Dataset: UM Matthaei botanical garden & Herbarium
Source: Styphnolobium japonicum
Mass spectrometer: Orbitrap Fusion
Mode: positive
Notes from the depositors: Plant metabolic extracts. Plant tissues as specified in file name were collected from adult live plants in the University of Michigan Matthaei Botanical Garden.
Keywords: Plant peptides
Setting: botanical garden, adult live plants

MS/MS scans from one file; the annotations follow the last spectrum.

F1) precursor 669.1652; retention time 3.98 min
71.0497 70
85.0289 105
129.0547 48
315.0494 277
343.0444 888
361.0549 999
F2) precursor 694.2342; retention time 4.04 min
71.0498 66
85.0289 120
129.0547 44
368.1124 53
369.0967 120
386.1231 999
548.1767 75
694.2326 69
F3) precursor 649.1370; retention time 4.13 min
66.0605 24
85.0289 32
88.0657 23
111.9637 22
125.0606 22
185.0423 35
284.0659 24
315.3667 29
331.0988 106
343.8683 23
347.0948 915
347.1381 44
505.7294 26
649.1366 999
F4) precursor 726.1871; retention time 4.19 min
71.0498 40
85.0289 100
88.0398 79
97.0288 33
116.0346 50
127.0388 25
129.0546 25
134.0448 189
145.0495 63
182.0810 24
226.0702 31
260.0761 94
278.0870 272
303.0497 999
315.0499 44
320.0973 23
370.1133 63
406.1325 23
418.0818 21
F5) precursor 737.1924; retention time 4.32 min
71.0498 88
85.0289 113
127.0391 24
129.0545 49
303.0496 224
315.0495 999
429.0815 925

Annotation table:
F1 (669.1652): Ion C29H33O18+, likely [M+H]+ of C29H32O18; structure open. (p = 0.94).
Fragment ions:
  71.0497 C4H7O+
  85.0289 C4H5O2+
  129.0547 C6H9O3+
  315.0494 C16H11O7+
  343.0444 C17H11O8+
  361.0549 C17H13O9+
F2 (694.2342): Ion C32H40NO16+, likely [M+H]+ of C32H39NO16; structure open. Likely class: Flavonoids. (p = 0.96).
Fragment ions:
  71.0498 C4H7O+
  85.0289 C4H5O2+
  129.0547 C6H9O3+
  368.1124 C20H18NO6+
  369.0967 C20H17O7+
  386.1231 C20H20NO7+
  548.1767 C26H30NO12+ (C6H10O4 lost)
  694.2326 C32H40NO16+ precursor
F3 (649.1370): Ion C27H30NaO17+, likely [M+Na]+ of C27H30O17; structure open. Likely class: Flavonoids. (p = 0.97).
Fragment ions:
  347.0948 C12H20NaO10+
  649.1366 C27H30NaO17+ precursor
F4 (726.1871): Tentative composition C31H36NO19+.
Fragment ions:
  85.0289 C4H5O2+
  88.0398 C3H6NO2+
  116.0346 C4H6NO3+
  134.0448 C4H8NO4+
  145.0495 C6H9O4+
  260.0761 C10H14NO7+
  278.0870 C10H16NO8+
  303.0497 C15H11O7+
  315.0499 C16H11O7+
  370.1133 C16H20NO9+
F5 (737.1924): Tentative composition C33H37O19+.
Fragment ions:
  71.0498 C4H7O+
  85.0289 C4H5O2+
  129.0545 C6H9O3+
  303.0496 C15H11O7+
  315.0495 C16H11O7+
  429.0815 C21H17O10+
